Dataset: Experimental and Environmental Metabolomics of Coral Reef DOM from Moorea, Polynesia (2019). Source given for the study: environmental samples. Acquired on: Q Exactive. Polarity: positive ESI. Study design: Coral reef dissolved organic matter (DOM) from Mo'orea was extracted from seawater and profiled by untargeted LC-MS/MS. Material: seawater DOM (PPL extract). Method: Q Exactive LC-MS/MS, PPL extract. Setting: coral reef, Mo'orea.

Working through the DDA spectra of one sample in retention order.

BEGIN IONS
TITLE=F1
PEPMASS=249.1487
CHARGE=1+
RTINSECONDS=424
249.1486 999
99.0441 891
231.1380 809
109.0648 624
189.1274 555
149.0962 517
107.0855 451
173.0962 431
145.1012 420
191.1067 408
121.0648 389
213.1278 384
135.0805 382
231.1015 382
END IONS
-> Composition C15H21O3+; not identified further.
Peak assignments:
  249.1486 = precursor
  231.1380 = C15H19O2+
  213.1278 = C15H17O+
  191.1067 = C12H15O2+
  189.1274 = C13H17O+
  173.0962 = C12H13O+
  109.0648 = C7H9O+
  107.0855 = C8H11+
  99.0441 = C5H7O2+

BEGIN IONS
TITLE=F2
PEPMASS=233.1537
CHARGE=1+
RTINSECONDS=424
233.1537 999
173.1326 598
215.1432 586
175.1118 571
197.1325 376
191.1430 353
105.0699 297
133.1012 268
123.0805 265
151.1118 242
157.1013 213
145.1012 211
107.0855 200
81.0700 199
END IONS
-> Composition C15H21O2+; not identified further.
Peak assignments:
  233.1537 = precursor
  215.1432 = C15H19O+
  197.1325 = C15H17+
  191.1430 = C13H19O+
  175.1118 = C12H15O+
  173.1326 = C13H17+
  157.1013 = C12H13+
  107.0855 = C8H11+
  105.0699 = C8H9+
  81.0700 = C6H9+

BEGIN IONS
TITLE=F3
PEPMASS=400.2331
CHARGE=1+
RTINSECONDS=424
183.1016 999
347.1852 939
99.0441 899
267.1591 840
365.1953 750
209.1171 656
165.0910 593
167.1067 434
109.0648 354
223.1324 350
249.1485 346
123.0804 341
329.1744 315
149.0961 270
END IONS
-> Likely formula C20H30O7 ([M+NH4]+, ion C20H34NO7+).
Peak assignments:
  365.1953 = C20H29O6+
  347.1852 = C20H27O5+
  329.1744 = C20H25O4+
  267.1591 = C15H23O4+
  249.1485 = C15H21O3+
  223.1324 = C13H19O3+
  209.1171 = C12H17O3+
  183.1016 = C10H15O3+
  109.0648 = C7H9O+
  99.0441 = C5H7O2+

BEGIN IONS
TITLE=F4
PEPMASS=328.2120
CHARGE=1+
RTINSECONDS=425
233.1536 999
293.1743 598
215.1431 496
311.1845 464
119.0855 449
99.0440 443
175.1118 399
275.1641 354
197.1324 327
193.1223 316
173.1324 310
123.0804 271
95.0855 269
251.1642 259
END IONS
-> Likely formula C17H26O5 ([M+NH4]+, ion C17H30NO5+).
Peak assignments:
  293.1743 = C17H25O4+
  275.1641 = C17H23O3+
  251.1642 = C15H23O3+
  233.1536 = C15H21O2+
  215.1431 = C15H19O+
  197.1324 = C15H17+
  193.1223 = C12H17O2+
  175.1118 = C12H15O+
  173.1324 = C13H17+
  119.0855 = C9H11+
  99.0440 = C5H7O2+
  95.0855 = C7H11+

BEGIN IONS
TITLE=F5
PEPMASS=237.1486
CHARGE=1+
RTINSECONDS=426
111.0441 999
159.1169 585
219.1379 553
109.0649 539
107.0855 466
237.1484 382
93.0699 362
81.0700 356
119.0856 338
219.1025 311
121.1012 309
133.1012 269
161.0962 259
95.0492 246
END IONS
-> Composition C14H21O3+; not identified further.
Peak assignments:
  237.1484 = precursor
  219.1379 = C14H19O2+
  161.0962 = C11H13O+
  119.0856 = C9H11+
  111.0441 = C6H7O2+
  109.0649 = C7H9O+
  107.0855 = C8H11+
  95.0492 = C6H7O+
  93.0699 = C7H9+
  81.0700 = C6H9+

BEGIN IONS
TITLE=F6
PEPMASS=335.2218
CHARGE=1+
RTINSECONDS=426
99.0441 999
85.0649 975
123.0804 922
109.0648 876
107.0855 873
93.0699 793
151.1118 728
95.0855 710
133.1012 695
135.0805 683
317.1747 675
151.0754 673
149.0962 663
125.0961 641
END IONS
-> Composition C20H31O4+; not identified further.
Peak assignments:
  151.0754 = C9H11O2+
  109.0648 = C7H9O+
  107.0855 = C8H11+
  99.0441 = C5H7O2+
  95.0855 = C7H11+
  93.0699 = C7H9+
  85.0649 = C5H9O+

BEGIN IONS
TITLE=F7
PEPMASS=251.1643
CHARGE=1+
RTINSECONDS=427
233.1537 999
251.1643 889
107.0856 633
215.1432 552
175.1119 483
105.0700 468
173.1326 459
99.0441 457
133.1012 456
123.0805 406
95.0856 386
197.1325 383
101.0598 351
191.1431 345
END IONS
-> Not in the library, but it fragments like 7-methylidene-10-oxo-4-propan-2-ylundec-5-enoic acid (C=C(C=CC(CCC(=O)O)C(C)C)CCC(C)=O) offset by -2.0157 = -H2. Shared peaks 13, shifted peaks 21. Likely C15H22O3, observed as [M+H]+. The scaffold is a hypothesis. May be an in-source fragment of F4.
Peak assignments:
  251.1643 = precursor
  233.1537 = C15H21O2+
  215.1432 = C15H19O+
  197.1325 = C15H17+
  191.1431 = C13H19O+
  175.1119 = C12H15O+
  173.1326 = C13H17+
  107.0856 = C8H11+
  105.0700 = C8H9+
  101.0598 = C5H9O2+
  99.0441 = C5H7O2+
  95.0856 = C7H11+

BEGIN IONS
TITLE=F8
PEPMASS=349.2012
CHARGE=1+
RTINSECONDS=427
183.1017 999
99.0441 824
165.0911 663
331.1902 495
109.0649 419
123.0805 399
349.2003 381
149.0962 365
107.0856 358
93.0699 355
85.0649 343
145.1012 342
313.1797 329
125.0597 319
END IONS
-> Composition C20H29O5+; not identified further.
Peak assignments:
  349.2003 = precursor
  331.1902 = C20H27O4+
  313.1797 = C20H25O3+
  183.1017 = C10H15O3+
  125.0597 = C7H9O2+
  109.0649 = C7H9O+
  107.0856 = C8H11+
  99.0441 = C5H7O2+
  93.0699 = C7H9+
  85.0649 = C5H9O+
